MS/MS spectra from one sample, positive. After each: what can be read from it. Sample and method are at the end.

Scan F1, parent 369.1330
67.0546(141)[C5H7+] 81.0702(225)[C6H9+] 95.0857(193)[C7H11+] 98.0965(477) 145.0285(290)[C9H5O2+] 161.0600(255)[C10H9O2+] 175.0755(176)[C11H11O2+] 177.0550(999)[C10H9O3+] 217.1951(156) 234.2218(739) 246.1103(429) 253.0856(159)[C16H13O3+] 285.1123(438)[C17H17O4+ loss of C4H4O2] 334.2738(322)
Call: Composition C21H21O6+; not identified further. RT 218 s.
Ranked candidates for C21H20O6 [M+H]+: 0.22 curcumin, COc1cc(C=CC(=O)CC(=O)C=Cc2ccc(O)c(OC)c2)ccc1O; 0.05 COc1ccc(C=CC(=O)CC(=O)C=Cc2cccc(O)c2OC)cc1O; 0.04 COc1cc(C=CC(=O)CC(=O)C=Cc2ccc(O)c(CO)c2)ccc1O; 0.03 1,7-bis(3-hydroxy-4-methoxyphenyl)hepta-1,6-diene-3,5-dione, COc1ccc(C=CC(=O)CC(=O)C=Cc2ccc(OC)c(O)c2)cc1O; 0.03 COc1ccc(C=CC(=O)CC(=O)C=Cc2ccc(O)c(OC)c2)c(O)c1; 0.63 not listed

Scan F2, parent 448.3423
70.0655(45)[C4H8N+] 81.0337(42)[C5H5O+] 100.0757(55)[C5H10NO+] 126.0917(41)[C7H12NO+] 128.0709(124)[C6H10NO2+] 137.0602(41)[C8H9O2+] 168.1021(48)[C9H14NO2+] 180.1022(52)[C10H14NO2+] 255.2108(42)[C19H27+] 273.2214(43)[C19H29O+] 325.1548(91) 430.3317(999)[C27H44NO3+ loss of H2O] 431.3352(309) 448.3423(36)[precursor]
Call: Composition C27H46NO4+; not identified further. RT 199 s.

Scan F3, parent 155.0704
67.0546(102)[C5H7+ loss of C3H4O3] 71.0495(72)[C4H7O+ loss of C4H4O2] 72.9374(55) 95.0492(999)[C6H7O+ loss of C2H4O2] 95.0856(35) 96.0526(72) 97.0649(108)[C6H9O+ loss of C2H2O2] 109.1015(39) 112.0521(38) 113.9639(127) 123.0442(34) 125.0600(115)[C7H9O2+ loss of CH2O] 127.0757(175)[C7H11O2+ loss of CO] 155.0705(240)[precursor]
Call: Composition C8H11O3+; not identified further. RT 232 s.

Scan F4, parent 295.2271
67.0546(112)[C5H7+] 81.0701(161)[C6H9+] 90.9767(150) 95.0856(182)[C7H11+] 107.0493(999)[C7H7O+] 109.1014(141)[C8H13+] 121.0650(980)[C8H9O+] 121.1014(143)[C9H13+] 133.0651(691)[C9H9O+] 147.0809(428)[C10H11O+] 149.0600(488)[C9H9O2+] 178.1229(161) 277.2165(184)[C18H29O2+ loss of H2O] 295.2271(116)[precursor]
Call: Composition C18H31O3+; not identified further. RT 252 s.

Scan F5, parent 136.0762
67.0546(33)[C5H7+ loss of C3H3NO] 81.0700(76)[C6H9+ loss of C2HNO] 91.0543(301)[C7H7+ loss of CH3NO] 93.0701(99)[C7H9+ loss of HNCO] 95.0491(56)[C6H7O+ loss of C2H3N] 95.0856(106) 107.0856(44) 108.0809(61)[C7H10N+ loss of CO] 109.0650(37)[C7H9O+ loss of HCN] 118.0653(41)[C8H8N+ loss of H2O] 119.0494(51)[C8H7O+ loss of NH3] 126.0551(55) 128.9510(29) 136.0761(999)[precursor]
Call: Composition C8H10NO+; not identified further. RT 197 s.

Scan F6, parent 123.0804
56.9653(169) 67.0546(55)[C5H7+ loss of C3H4O] 70.0129(197) 79.0181(858)[C5H3O+ loss of C3H8] 79.0545(45)[C6H7+ loss of C2H4O] 81.0701(74)[C6H9+ loss of C2H2O] 88.0232(315) 95.0492(59)[C6H7O+ loss of C2H4] 95.0856(41)[C7H11+ loss of CO] 96.0443(55) 96.0808(30) 100.0244(96) 105.0701(40)[C8H9+ loss of H2O] 123.0807(999)[precursor]
Call: Likely formula C8H10O ([M+H]+, ion C8H11O+). RT 178 s.

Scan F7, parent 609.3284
83.0857(211)[C6H11+] 126.0916(374)[C7H12NO+] 168.1022(226)[C9H14NO2+] 180.1023(869)[C10H14NO2+] 194.1181(166)[C11H16NO2+] 221.0923(220)[C11H13N2O3+] 301.1549(171)[C17H21N2O3+] 303.1708(473)[C17H23N2O3+] 317.1497(873)[C17H21N2O4+] 318.1532(175) 331.1652(743)[C18H23N2O4+] 343.1651(240)[C19H23N2O4+] 484.2440(999)[C26H34N3O6+] 485.2470(360)
Call: Likely formula C33H44N4O7 ([M+H]+, ion C33H45N4O7+). RT 244 s.

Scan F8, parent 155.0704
57.0704(146)[C4H9+ loss of C4H2O3] 67.0546(123)[C5H7+ loss of C3H4O3] 71.0495(75)[C4H7O+ loss of C4H4O2] 72.0811(762) 72.9374(89) 95.0492(999)[C6H7O+ loss of C2H4O2] 95.0856(95) 96.0526(75) 97.0649(141)[C6H9O+ loss of C2H2O2] 109.1013(54) 113.9639(245) 125.0600(118)[C7H9O2+ loss of CH2O] 127.0757(162)[C7H11O2+ loss of CO] 155.0706(210)[precursor]
Call: Composition C8H11O3+; not identified further. RT 189 s.

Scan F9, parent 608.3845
70.0655(54) 86.0966(81) 87.0441(154)[C4H7O2+] 89.0598(999)[C4H9O2+] 90.0631(38) 120.0809(24) 131.0706(34) 133.0863(485)[C6H13O3+] 134.0895(33) 146.0926(22) 155.0706(38) 177.1124(55)[C8H17O4+] 180.1022(53)[C10H14NO2+]
Call: Composition C26H58NO14+; not identified further. RT 179 s.

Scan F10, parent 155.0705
67.0546(99)[C5H7+ loss of C3H4O3] 71.0495(87)[C4H7O+ loss of C4H4O2] 72.9374(62) 81.0337(35) 95.0492(999)[C6H7O+ loss of C2H4O2] 95.0856(76) 96.0526(78) 97.0649(130)[C6H9O+ loss of C2H2O2] 109.1014(49) 112.0520(37) 113.9639(159) 125.0600(111)[C7H9O2+ loss of CH2O] 127.0757(196)[C7H11O2+ loss of CO] 155.0705(276)[precursor]
Call: Composition C8H11O3+; not identified further. RT 219 s.

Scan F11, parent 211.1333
81.0337(999)[C5H5O+] 81.0700(263)[C6H9+] 83.0493(338)[C5H7O+] 83.0856(546)[C6H11+] 91.0542(244)[C7H7+] 95.0491(391)[C6H7O+] 119.0857(237)[C9H11+ loss of C3H8O3] 147.1171(249)[C11H15+ loss of CH2O2 + H2O] 157.1013(245)[C12H13+ loss of 3 H2O] 166.1229(285) 175.1121(280)[C12H15O+ loss of 2 H2O] 193.1228(549)[C12H17O2+ loss of H2O] 194.1182(695) 211.1331(257)[precursor]
Call: Likely formula C12H18O3 ([M+H]+, ion C12H19O3+). RT 169 s.
Ranked candidates for C12H18O3 [M+H]+: 0.43 2-furan-octanoic acid, O=C(O)CCCCCCCc1ccco1; 0.57 not listed

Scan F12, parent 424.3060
145.1013(276)[C11H13+] 147.1170(296)[C11H15+] 155.0705(269)[C8H11O3+] 307.2425(388)[C23H31+] 325.2527(876)[C23H33O+ loss of CH9NO4] 326.2553(277) 335.2370(319)[C24H31O+ loss of H11NO4] 353.2478(804)[C24H33O2+ loss of H9NO3] 371.2586(944)[C24H35O3+ loss of 2 H2O + NH3] 372.2610(307) 389.2690(999)[C24H37O4+ loss of H2O + NH3] 390.2706(271) 407.2792(274)[C24H39O5+ loss of NH3] 408.2745(620)[C23H38NO5+ loss of CH4]
Call: Composition C24H42NO5+; not identified further. RT 238 s.

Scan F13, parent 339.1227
119.0493(39)[C8H7O+ (*C=Cc1ccc(O)cc1)] 131.0494(39)[C9H7O+] 137.0601(30)[C8H9O2+] 145.0287(317)[C9H5O2+] 146.0321(30) 147.0443(709)[C9H7O2+ coumaroyl acylium] 148.0477(78) 163.0390(142) 177.0549(999)[C10H9O3+ feruloyl acylium] 178.0582(107) 223.0753(45)[C15H11O2+] 255.1015(145)[C16H15O3+ loss of C4H4O2] 256.1054(35) 257.0811(57)
Call: C20H18O5, seen as [M+H]+. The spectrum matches Demethoxycurcumin, COc1cc(C=CC(=O)CC(=O)C=Cc2ccc(O)cc2)ccc1O (MSI level 2). A positional isomer or stereoisomer could give the same spectrum. RT 238 s.

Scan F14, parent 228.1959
55.0547(164)[C4H7+] 67.0546(235)[C5H7+] 69.0702(200)[C5H9+] 81.0701(364)[C6H9+] 83.0856(429)[C6H11+] 95.0856(999)[C7H11+] 97.1013(277)[C7H13+] 109.1014(581)[C8H13+] 119.0857(155)[C9H11+] 133.1015(243)[C10H13+ loss of C3H13NO2] 147.1171(145)[C11H15+ loss of C2H11NO2] 175.1484(668)[C13H19+ loss of 2 H2O + NH3] 193.1591(251)[C13H21O+ loss of H2O + NH3] 228.1958(122)[precursor]
Call: Composition C13H26NO2+; not identified further. Class: Fatty Acyls. RT 239 s.

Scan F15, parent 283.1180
151.1120(248)[C10H15O+] 165.0548(464)[C9H9O3+] 173.0965(171)[C12H13O+] 191.1071(676)[C12H15O2+ loss of C2H4O4] 201.0916(231)[C13H13O2+ loss of CH6O4] 205.0862(490)[C12H13O3+ loss of C2H6O3] 219.1017(999)[C13H15O3+ loss of CH2O2 + H2O] 220.1051(179) 223.0965(417)[C12H15O4+ loss of C2H4O2] 229.0861(194)[C14H13O3+ loss of 3 H2O] 237.1124(668)[C13H17O4+ loss of CH2O2] 247.0966(956)[C14H15O4+ loss of 2 H2O] 265.1073(923)[C14H17O5+ loss of H2O] 266.1101(171)
Call: Likely formula C14H18O6 ([M+H]+, ion C14H19O6+). RT 218 s.

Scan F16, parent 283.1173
151.1120(207)[C10H15O+] 161.0600(181)[C10H9O2+] 165.0548(433)[C9H9O3+] 173.0964(166)[C12H13O+] 177.0549(141)[C10H9O3+] 191.1070(683)[C12H15O2+ loss of C2H4O4] 201.0917(259)[C13H13O2+ loss of CH6O4] 205.0862(615)[C12H13O3+ loss of C2H6O3] 219.1017(999)[C13H15O3+ loss of CH2O2 + H2O] 223.0966(472)[C12H15O4+ loss of C2H4O2] 237.1122(623)[C13H17O4+ loss of CH2O2] 247.0965(636)[C14H15O4+ loss of 2 H2O] 265.1073(711)[C14H17O5+ loss of H2O] 283.1183(145)[precursor]
Call: Likely formula C14H18O6 ([M+H]+, ion C14H19O6+). RT 232 s.

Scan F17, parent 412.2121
72.0811(204)[C4H10N+] 107.0492(289)[C7H7O+] 121.0650(999)[C8H9O+] 122.0683(94) 147.0807(451)[C10H11O+] 149.0599(270)[C9H9O2+] 202.1231(72)[C13H16NO+] 218.1540(463)[C14H20NO+] 219.1573(77) 248.1283(104)[C14H18NO3+] 264.1595(706)[C15H22NO3+] 265.1628(119) 366.2064(185)[C23H28NO3+ loss of CH2O2] 412.2119(802)[precursor]
Call: Composition C24H30NO5+; not identified further. RT 252 s.

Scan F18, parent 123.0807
56.9653(131) 67.0546(33)[C5H7+ loss of C3H4O] 70.0129(97) 79.0180(496)[C5H3O+ loss of C3H8] 81.0145(18) 81.0700(45)[C6H9+ loss of C2H2O] 83.0605(19) 88.0232(185) 91.8902(18) 95.0492(43)[C6H7O+ loss of C2H4] 95.0856(38)[C7H11+ loss of CO] 96.0444(33) 100.0245(62) 123.0807(999)[precursor]
Call: Likely formula C8H10O ([M+H]+, ion C8H11O+). RT 204 s.

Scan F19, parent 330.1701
107.0492(107)[C7H7O+] 121.0650(856)[C8H9O+] 122.0683(77) 147.0807(838)[C10H11O+] 148.0840(96) 149.0598(999)[C9H9O2+] 150.0632(106) 295.1328(227)[C19H19O3+ loss of H2O + NH3] 296.1362(46)
Call: Composition C19H24NO4+; not identified further. RT 242 s.

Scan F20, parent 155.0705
67.0546(71)[C5H7+ loss of C3H4O3] 71.0495(72)[C4H7O+ loss of C4H4O2] 72.9374(44) 81.0336(43)[C5H5O+ loss of C3H6O2] 95.0492(999)[C6H7O+ loss of C2H4O2] 95.0855(30) 96.0525(72) 97.0649(110)[C6H9O+ loss of C2H2O2] 112.0521(35) 113.9639(81) 123.0442(38) 125.0600(125)[C7H9O2+ loss of CH2O] 127.0756(207)[C7H11O2+ loss of CO] 155.0705(282)[precursor]
Call: Composition C8H11O3+; not identified further. RT 243 s.

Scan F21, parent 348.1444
121.0287(58)[C7H5O2+] 123.0443(195)[C7H7O2+] 147.0444(336)[C9H7O2+] 149.0599(337)[C9H9O2+] 150.0633(41) 165.0548(54)[C9H9O3+] 224.1283(46)[C12H18NO3+] 253.0861(140)[C16H13O3+ loss of C2H9NO3] 277.0861(290)[C18H13O3+ loss of H9NO3] 278.0894(62) 295.0966(999)[C18H15O4+ loss of 2 H2O + NH3] 296.1000(234) 313.1072(175)[C18H17O5+ loss of H2O + NH3] 314.1106(41)
Call: Likely formula C18H18O6 ([M+NH4]+, ion C18H22NO6+). RT 179 s.
Ranked candidates for C18H18O6 [M+NH4]+: 0.12 O=C(O)CC(c1cccc(O)c1)C(CC(=O)O)c1cccc(O)c1 (in silico); 0.04 O=C(O)CCc1ccc(Oc2cc(CCC(=O)O)ccc2O)cc1; 0.84 not listed

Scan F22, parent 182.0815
72.9374(30) 113.9639(279) 131.9746(75) 136.0761(832)[C8H10NO+ loss of CH2O2] 137.0794(75) 141.9589(63) 159.9693(43) 164.0707(999)[C9H10NO2+ loss of H2O] 165.0741(102)
Call: Likely formula C9H11NO3 ([M+H]+, ion C9H12NO3+). RT 173 s.

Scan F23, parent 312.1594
93.0699(21) 107.0492(325)[C7H7O+] 108.0526(27) 121.0650(999)[C8H9O+] 122.0683(84) 147.0807(378)[C10H11O+] 148.0759(469)[C9H10NO+] 149.0599(481)[C9H9O2+] 150.0632(51) 164.1071(855)[C10H14NO+] 165.1105(97) 312.1594(553)[precursor]
Call: Composition C19H22NO3+; not identified further. RT 236 s.

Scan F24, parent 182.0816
72.0811(92) 72.9374(32) 113.9639(297) 123.0807(25) 131.9746(81) 136.0761(790)[C8H10NO+ loss of CH2O2] 137.0794(71) 141.9589(79) 159.9692(52) 164.0706(999)[C9H10NO2+ loss of H2O] 165.0741(109)
Call: Likely formula C9H11NO3 ([M+H]+, ion C9H12NO3+). RT 198 s.

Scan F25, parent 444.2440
81.0337(118)[C5H5O+] 86.0965(61) 95.0492(134)[C6H7O+] 97.0285(80)[C5H5O2+] 99.0441(221)[C5H7O2+] 111.0442(167)[C6H7O2+] 113.0598(70)[C6H9O2+] 125.0600(84)[C7H9O2+] 127.0757(84)[C7H11O2+] 141.0550(105)[C7H9O3+] 155.0704(999)[C8H11O3+] 156.0737(82) 173.0811(315)[C8H13O4+] 205.1074(135)[C9H17O5+]
Call: Likely formula C18H34O11 ([M+NH4]+, ion C18H38NO11+). Class: Organooxygen compounds. RT 145 s.
Ranked candidates for C18H34O11 [M+NH4]+: 0.27 COCC1OC(OC2C(COC)OC(O)C(OC)C2OC)C(OC)C(OC)C1O; 0.06 COCC1OC(OC2C(CO)OC(O)C(OC)C2OC)C(OC)C(OC)C1OC; 0.67 not listed

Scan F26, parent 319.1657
124.0760(48)[C7H10NO+] 148.0759(891)[C9H10NO+] 149.0791(92) 166.0864(999)[C9H12NO2+] 167.0897(109) 194.0816(511)[C10H12NO3+] 195.0851(57) 196.0974(60)[C10H14NO3+] 231.1493(42)[C14H19N2O+ loss of C3H4O3] 256.0969(37) 273.1598(316)[C16H21N2O2+ loss of CH2O2] 274.1633(69) 301.1547(168)[C17H21N2O3+ loss of H2O] 319.1651(50)[precursor]
Call: Likely formula C17H22N2O4 ([M+H]+, ion C17H23N2O4+). RT 191 s.

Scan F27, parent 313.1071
126.0917(114) 133.0651(127)[C9H9O+] 149.0599(82)[C9H9O2+] 221.0962(174)[C16H13O+ loss of C2H4O4] 225.0910(95)[C15H13O2+ loss of C3H4O3] 249.0911(304)[C17H13O2+ loss of CH2O2 + H2O] 253.0858(73)[C16H13O3+ loss of C2H4O2] 255.0653(336)[C15H11O4+ loss of C3H6O] 267.1016(626)[C17H15O3+ loss of CH2O2] 268.1059(126) 277.0862(88)[C18H13O3+ loss of 2 H2O] 295.0966(999)[C18H15O4+ loss of H2O] 296.1002(197) 298.0469(85)
Call: Likely formula C18H16O5 ([M+H]+, ion C18H17O5+). RT 191 s.

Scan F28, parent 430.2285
81.0337(97)[C5H5O+] 95.0492(125)[C6H7O+] 97.0285(49)[C5H5O2+] 99.0441(206)[C5H7O2+] 109.0286(47)[C6H5O2+] 111.0443(54)[C6H7O2+] 113.0599(46)[C6H9O2+] 125.0600(88)[C7H9O2+] 127.0757(72)[C7H11O2+] 141.0550(108)[C7H9O3+] 155.0705(999)[C8H11O3+] 156.0738(91) 173.0812(154)[C8H13O4+] 205.1074(68)[C9H17O5+]
Call: Likely formula C17H32O11 ([M+NH4]+, ion C17H36NO11+). Class: Organooxygen compounds. RT 140 s.

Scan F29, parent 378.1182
70.0655(202) 137.0237(723)[C7H5O3+] 139.0394(144)[C7H7O3+] 147.0444(201)[C9H7O2+] 161.0598(227)[C10H9O2+] 163.0390(999)[C9H7O3+] 181.0499(223)[C9H9O4+] 233.0446(626)[C12H9O5+] 255.0655(168)[C15H11O4+] 283.0602(833)[C16H11O5+ loss of C2H9NO3] 284.0636(161) 301.0708(271)[C16H13O6+ loss of C2H7NO2] 325.0708(860)[C18H13O6+ loss of 2 H2O + NH3] 326.0741(190)
Call: Composition C18H20NO8+; not identified further. RT 133 s.

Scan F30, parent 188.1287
69.0702(62)[C5H9+] 83.0857(70)[C6H11+] 95.0856(81)[C7H11+ loss of C2H7NO3] 96.0445(84)[C5H6NO+ loss of C4H12O2] 96.0808(61)[C6H10N+ loss of C3H8O3] 110.0602(241)[C6H8NO+ loss of C3H10O2] 110.0966(516)[C7H12N+ loss of C2H6O3] 138.0917(999)[C8H12NO+ loss of CH6O2] 139.0950(104) 140.1074(149)[C8H14NO+ loss of CH4O2] 156.1020(551)[C8H14NO2+ loss of CH4O] 157.1053(49) 170.1177(587)[C9H16NO2+ loss of H2O] 171.1210(63)
Call: Composition C9H18NO3+; not identified further. RT 132 s.
